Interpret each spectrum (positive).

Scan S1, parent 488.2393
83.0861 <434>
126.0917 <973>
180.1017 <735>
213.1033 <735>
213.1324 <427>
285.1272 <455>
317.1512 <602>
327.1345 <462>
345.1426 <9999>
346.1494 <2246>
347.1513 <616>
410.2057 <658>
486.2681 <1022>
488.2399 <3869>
Ion formula C25H34N3O7+; adduct and structure open. RT 3.6 min.
Annotated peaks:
83.0861 C6H11+
126.0917 C7H12NO+
180.1017 C10H14NO2+
317.1512 C22H21O2+ (loss of C3H13N3O5)
327.1345 C18H19N2O4+ (loss of C7H15NO3)
345.1426 C18H21N2O5+ (loss of C7H13NO2)
410.2057 C23H28N3O4+ (loss of C2H6O3)
488.2399 C25H34N3O7+ (precursor)

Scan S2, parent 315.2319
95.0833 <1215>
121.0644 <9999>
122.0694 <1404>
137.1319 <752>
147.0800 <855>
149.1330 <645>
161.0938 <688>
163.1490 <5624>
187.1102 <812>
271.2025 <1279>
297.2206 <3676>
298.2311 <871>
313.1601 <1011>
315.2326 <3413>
Ion C21H31O2+, likely [M+H]+ of C21H30O2; structure open. Class: Steroids and steroid derivatives. RT 4.8 min.
Annotated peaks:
121.0644 C8H9O+ (loss of C13H22O)
137.1319 C10H17+ (loss of C11H14O2)
147.0800 C10H11O+ (loss of C11H20O)
149.1330 C11H17+ (loss of C10H14O2)
187.1102 C13H15O+ (loss of C8H16O)
297.2206 C21H29O+ (loss of H2O)
315.2326 C21H31O2+ (precursor)
Ranked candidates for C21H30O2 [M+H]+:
0.11 CC(O)C1CCC2C3CCC4=CC(=O)C=CC4(C)C3CCC12C (in silico)
0.06 CCC1(O)CCC2C3CCC4=CC(=O)C=CC4(C)C3CCC21C
0.83 none of these

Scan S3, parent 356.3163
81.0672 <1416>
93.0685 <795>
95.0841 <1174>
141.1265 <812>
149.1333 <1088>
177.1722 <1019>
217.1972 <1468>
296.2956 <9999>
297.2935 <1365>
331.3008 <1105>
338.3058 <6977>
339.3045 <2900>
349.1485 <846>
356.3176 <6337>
Ion formula C21H42NO3+; adduct and structure open. RT 6.1 min.
Annotated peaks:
141.1265 C9H17O+
296.2956 C19H38NO+ (loss of C2H4O2)
338.3058 C21H40NO2+ (loss of H2O)
356.3176 C21H42NO3+ (precursor)

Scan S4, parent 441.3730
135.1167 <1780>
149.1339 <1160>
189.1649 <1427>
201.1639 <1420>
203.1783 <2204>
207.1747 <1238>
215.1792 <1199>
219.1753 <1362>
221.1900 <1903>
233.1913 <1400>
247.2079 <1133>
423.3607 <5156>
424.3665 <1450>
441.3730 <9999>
Ion formula C30H49O2+; adduct and structure open. Class: Prenol lipids. RT 6.6 min.
Annotated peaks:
135.1167 C10H15+
201.1639 C15H21+
203.1783 C15H23+
207.1747 C14H23O+
215.1792 C16H23+
221.1900 C15H25O+
423.3607 C30H47O+ (loss of H2O)
441.3730 C30H49O2+ (precursor)

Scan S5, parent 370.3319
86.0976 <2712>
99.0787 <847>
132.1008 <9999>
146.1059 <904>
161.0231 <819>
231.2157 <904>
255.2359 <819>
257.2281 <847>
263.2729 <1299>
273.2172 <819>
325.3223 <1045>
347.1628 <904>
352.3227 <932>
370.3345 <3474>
Ion formula C22H44NO3+; adduct and structure open. RT 7.5 min.
Annotated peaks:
132.1008 C6H14NO2+
263.2729 C19H35+ (loss of C3H9NO3)
370.3345 C22H44NO3+ (precursor)

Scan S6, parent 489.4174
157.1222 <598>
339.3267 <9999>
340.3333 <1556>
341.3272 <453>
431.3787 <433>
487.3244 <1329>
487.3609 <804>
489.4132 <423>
Ion C28H57O6+, likely [M+H]+ of C28H56O6; structure open. Class: Fatty Acyls. RT 8.7 min.
Annotated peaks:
157.1222 C9H17O2+
339.3267 C22H43O2+ (loss of C6H14O4)
489.4132 C28H57O6+ (precursor)
Ranked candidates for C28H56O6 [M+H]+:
0.19 CCCCCCCCCCCCCCCCCCCC(=O)OCCOCCOCCOCCO (in silico)
0.81 none of these

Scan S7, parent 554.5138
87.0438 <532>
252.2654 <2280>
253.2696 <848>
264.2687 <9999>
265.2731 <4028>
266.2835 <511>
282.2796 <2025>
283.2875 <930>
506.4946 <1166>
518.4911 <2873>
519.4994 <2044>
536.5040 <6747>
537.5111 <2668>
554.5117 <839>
Ion C34H68NO4+, likely [M+H]+ of C34H67NO4; structure open. Class: Organooxygen compounds. RT 9.5 min.
Annotated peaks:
87.0438 C4H7O2+
264.2687 C18H34N+
266.2835 C18H36N+
282.2796 C18H36NO+
506.4946 C33H64NO2+ (loss of CH4O2)
518.4911 C34H64NO2+ (loss of 2 H2O)
536.5040 C34H66NO3+ (loss of H2O)
554.5117 C34H68NO4+ (precursor)

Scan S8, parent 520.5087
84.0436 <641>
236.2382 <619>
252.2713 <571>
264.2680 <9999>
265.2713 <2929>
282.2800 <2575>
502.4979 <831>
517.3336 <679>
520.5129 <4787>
Ion formula C34H66NO2+; adduct and structure open. Class: Sphingolipids. RT 9.9 min.
Annotated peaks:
84.0436 C4H6NO+
236.2382 C16H30N+
264.2680 C18H34N+
282.2800 C18H36NO+
502.4979 C34H64NO+ (loss of H2O)
520.5129 C34H66NO2+ (precursor)

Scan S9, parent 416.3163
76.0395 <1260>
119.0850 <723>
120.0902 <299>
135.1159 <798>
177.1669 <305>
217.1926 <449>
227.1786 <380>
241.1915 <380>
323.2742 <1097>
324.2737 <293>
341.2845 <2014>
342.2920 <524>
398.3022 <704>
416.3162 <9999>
Ion formula C26H42NO3+; adduct and structure open. Class: Steroids and steroid derivatives. RT 10.4 min.
Annotated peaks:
76.0395 C2H6NO2+
119.0850 C9H11+
135.1159 C10H15+
227.1786 C17H23+ (loss of C9H19NO3)
323.2742 C24H35+ (loss of C2H7NO3)
341.2845 C24H37O+ (loss of C2H5NO2)
342.2920 C24H38O+•
398.3022 C26H40NO2+ (loss of H2O)
416.3162 C26H42NO3+ (precursor)

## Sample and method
Organism or sample type: Homo sapiens
Mass spectrometer: maXis impact HD
Material: stool (fecal swab)
Method: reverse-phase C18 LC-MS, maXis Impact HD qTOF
Extract: 90% ethanol-water
Project: American Gut Phase 1 - Metabolomics
Accession: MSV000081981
